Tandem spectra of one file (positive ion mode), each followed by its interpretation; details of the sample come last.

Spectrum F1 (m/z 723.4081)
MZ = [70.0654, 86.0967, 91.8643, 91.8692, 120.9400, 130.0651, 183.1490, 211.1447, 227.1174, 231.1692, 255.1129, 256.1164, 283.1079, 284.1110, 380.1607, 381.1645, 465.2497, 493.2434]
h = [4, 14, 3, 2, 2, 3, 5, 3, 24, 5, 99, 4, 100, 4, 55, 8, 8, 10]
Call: Unassigned. Eluted at 282 s.

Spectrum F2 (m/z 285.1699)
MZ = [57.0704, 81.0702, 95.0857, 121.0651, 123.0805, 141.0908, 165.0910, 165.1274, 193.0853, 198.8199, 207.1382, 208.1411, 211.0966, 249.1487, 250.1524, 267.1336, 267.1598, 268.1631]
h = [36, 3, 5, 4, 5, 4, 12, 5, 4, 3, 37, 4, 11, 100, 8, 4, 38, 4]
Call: Likely formula C15H24O5 ([M+H]+, ion C15H25O5+). Eluted at 276 s.
Peak formulas, by exact mass: m/z 57.0704 C4H9+ | m/z 95.0857 C7H11+ | m/z 123.0805 C8H11O+ | m/z 141.0908 C8H13O2+ | m/z 165.0910 C10H13O2+ | m/z 165.1274 C11H17O+ | m/z 207.1382 C13H19O2+ | m/z 211.0966 C11H15O4+ | m/z 249.1487 C15H21O3+ | m/z 267.1598 C15H23O4+
Ranked candidates for C15H24O5 [M+H]+: Dihydroartemisinin, CC1CCC2C(C)C(O)OC3OC4(C)CCC1C32OO4, p=0.14 | CC(C)(C)C1(O)CC2OCCC23COC2OCC(O)C231, p=0.03 | something else, p=0.83

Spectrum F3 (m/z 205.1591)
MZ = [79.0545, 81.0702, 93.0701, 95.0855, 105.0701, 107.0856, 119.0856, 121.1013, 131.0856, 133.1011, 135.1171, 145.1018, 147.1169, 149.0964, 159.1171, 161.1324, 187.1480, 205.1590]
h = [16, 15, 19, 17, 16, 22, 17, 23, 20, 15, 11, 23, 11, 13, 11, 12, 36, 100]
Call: Ion formula C14H21O+; adduct and structure open. Eluted at 271 s.
Peak formulas, by exact mass: m/z 79.0545 C6H7+ | m/z 81.0702 C6H9+ | m/z 93.0701 C7H9+ | m/z 95.0855 C7H11+ | m/z 105.0701 C8H9+ | m/z 107.0856 C8H11+ | m/z 119.0856 C9H11+ | m/z 121.1013 C9H13+ | m/z 131.0856 C10H11+ | m/z 133.1011 C10H13+ | m/z 135.1171 C10H15+ | m/z 145.1018 C11H13+ | m/z 147.1169 C11H15+ | m/z 149.0964 C10H13O+ | m/z 159.1171 C12H15+ | m/z 161.1324 C12H17+ | m/z 187.1480 C14H19+ | m/z 205.1590 precursor

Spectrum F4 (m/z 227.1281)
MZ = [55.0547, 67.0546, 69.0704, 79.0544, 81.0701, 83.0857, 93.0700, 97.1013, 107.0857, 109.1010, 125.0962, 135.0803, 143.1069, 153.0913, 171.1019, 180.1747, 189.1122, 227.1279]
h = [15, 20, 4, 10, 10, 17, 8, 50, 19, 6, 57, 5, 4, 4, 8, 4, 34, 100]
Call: Ion formula C12H19O4+; adduct and structure open. Eluted at 269 s.
Peak formulas, by exact mass: m/z 55.0547 C4H7+ | m/z 67.0546 C5H7+ | m/z 69.0704 C5H9+ | m/z 79.0544 C6H7+ | m/z 81.0701 C6H9+ | m/z 83.0857 C6H11+ | m/z 93.0700 C7H9+ | m/z 97.1013 C7H13+ | m/z 107.0857 C8H11+ | m/z 109.1010 C8H13+ | m/z 125.0962 C8H13O+ | m/z 135.0803 C9H11O+ | m/z 143.1069 C8H15O2+ | m/z 153.0913 C9H13O2+ | m/z 171.1019 C9H15O3+ | m/z 189.1122 C9H17O4+ | m/z 227.1279 precursor

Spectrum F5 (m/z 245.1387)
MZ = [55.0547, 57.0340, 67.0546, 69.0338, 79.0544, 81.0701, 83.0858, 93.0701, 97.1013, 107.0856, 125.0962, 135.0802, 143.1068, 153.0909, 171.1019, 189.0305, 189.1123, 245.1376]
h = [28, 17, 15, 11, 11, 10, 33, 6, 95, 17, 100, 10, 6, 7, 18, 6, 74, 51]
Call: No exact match. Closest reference: Diethyl 2-methyl-3-oxosuccinate, CCOC(=O)C(=O)C(C)C(=O)OCC ([M+H]+ 203.0914), shifted by +42.0470 (+C3H6). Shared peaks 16, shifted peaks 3. Ion C12H21O5+, neutral C12H20O5. The scaffold is a hypothesis. Eluted at 269 s.
Peak formulas, by exact mass: m/z 55.0547 C4H7+ | m/z 57.0340 C3H5O+ | m/z 67.0546 C5H7+ | m/z 69.0338 C4H5O+ | m/z 79.0544 C6H7+ | m/z 81.0701 C6H9+ | m/z 83.0858 C6H11+ | m/z 93.0701 C7H9+ | m/z 97.1013 C7H13+ | m/z 107.0856 C8H11+ | m/z 125.0962 C8H13O+ | m/z 135.0802 C9H11O+ | m/z 153.0909 C9H13O2+ | m/z 171.1019 C9H15O3+ | m/z 189.1123 C9H17O4+ | m/z 245.1376 precursor

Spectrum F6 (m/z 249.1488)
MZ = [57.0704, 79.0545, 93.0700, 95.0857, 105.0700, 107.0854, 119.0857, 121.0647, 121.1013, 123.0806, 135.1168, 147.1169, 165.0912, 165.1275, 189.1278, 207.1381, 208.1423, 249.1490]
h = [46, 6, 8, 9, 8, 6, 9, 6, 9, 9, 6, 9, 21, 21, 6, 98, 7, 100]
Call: Ion formula C15H21O3+; adduct and structure open. Eluted at 277 s.
Peak formulas, by exact mass: m/z 57.0704 C4H9+ | m/z 79.0545 C6H7+ | m/z 93.0700 C7H9+ | m/z 95.0857 C7H11+ | m/z 105.0700 C8H9+ | m/z 107.0854 C8H11+ | m/z 119.0857 C9H11+ | m/z 121.0647 C8H9O+ | m/z 121.1013 C9H13+ | m/z 123.0806 C8H11O+ | m/z 135.1168 C10H15+ | m/z 147.1169 C11H15+ | m/z 165.0912 C10H13O2+ | m/z 165.1275 C11H17O+ | m/z 189.1278 C13H17O+ | m/z 207.1381 C13H19O2+ | m/z 249.1490 precursor

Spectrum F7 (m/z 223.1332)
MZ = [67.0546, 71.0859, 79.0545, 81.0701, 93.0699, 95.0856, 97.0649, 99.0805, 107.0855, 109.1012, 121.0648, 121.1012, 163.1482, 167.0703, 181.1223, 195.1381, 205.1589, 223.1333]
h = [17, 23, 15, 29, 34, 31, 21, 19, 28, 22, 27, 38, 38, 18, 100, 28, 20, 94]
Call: Ion formula C13H19O3+; adduct and structure open. Eluted at 272 s.
Peak formulas, by exact mass: m/z 67.0546 C5H7+ | m/z 71.0859 C5H11+ | m/z 79.0545 C6H7+ | m/z 81.0701 C6H9+ | m/z 93.0699 C7H9+ | m/z 95.0856 C7H11+ | m/z 97.0649 C6H9O+ | m/z 99.0805 C6H11O+ | m/z 107.0855 C8H11+ | m/z 109.1012 C8H13+ | m/z 121.0648 C8H9O+ | m/z 121.1012 C9H13+ | m/z 167.0703 C9H11O3+ | m/z 181.1223 C11H17O2+ | m/z 195.1381 C12H19O2+ | m/z 223.1333 precursor

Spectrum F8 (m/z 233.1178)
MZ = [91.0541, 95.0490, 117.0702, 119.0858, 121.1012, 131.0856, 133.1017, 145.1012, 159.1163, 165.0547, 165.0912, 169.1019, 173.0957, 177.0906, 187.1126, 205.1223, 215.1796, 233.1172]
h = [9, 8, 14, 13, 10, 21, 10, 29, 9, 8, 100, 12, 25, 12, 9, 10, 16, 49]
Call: Ion formula C14H17O3+; adduct and structure open. Eluted at 271 s.
Peak formulas, by exact mass: m/z 91.0541 C7H7+ | m/z 95.0490 C6H7O+ | m/z 117.0702 C9H9+ | m/z 119.0858 C9H11+ | m/z 121.1012 C9H13+ | m/z 131.0856 C10H11+ | m/z 133.1017 C10H13+ | m/z 145.1012 C11H13+ | m/z 159.1163 C12H15+ | m/z 165.0547 C9H9O3+ | m/z 165.0912 C10H13O2+ | m/z 169.1019 C13H13+ | m/z 173.0957 C12H13O+ | m/z 177.0906 C11H13O2+ | m/z 187.1126 C13H15O+ | m/z 205.1223 C13H17O2+ | m/z 233.1172 precursor
Ranked candidates for C14H16O3 [M+H]+: fraxinellone, CC1=C2C(=O)OC(c3ccoc3)C2(C)CCC1, p=0.30 | something else, p=0.70

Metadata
Organism: Pseudomonas psychrophila
Acquired on: Q Exactive
Preparation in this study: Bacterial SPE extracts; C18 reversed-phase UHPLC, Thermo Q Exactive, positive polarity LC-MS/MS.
Treatment: 3 mM iron added
Method: C18 RP, positive, Q Exactive
Dose: 3 mM
Project: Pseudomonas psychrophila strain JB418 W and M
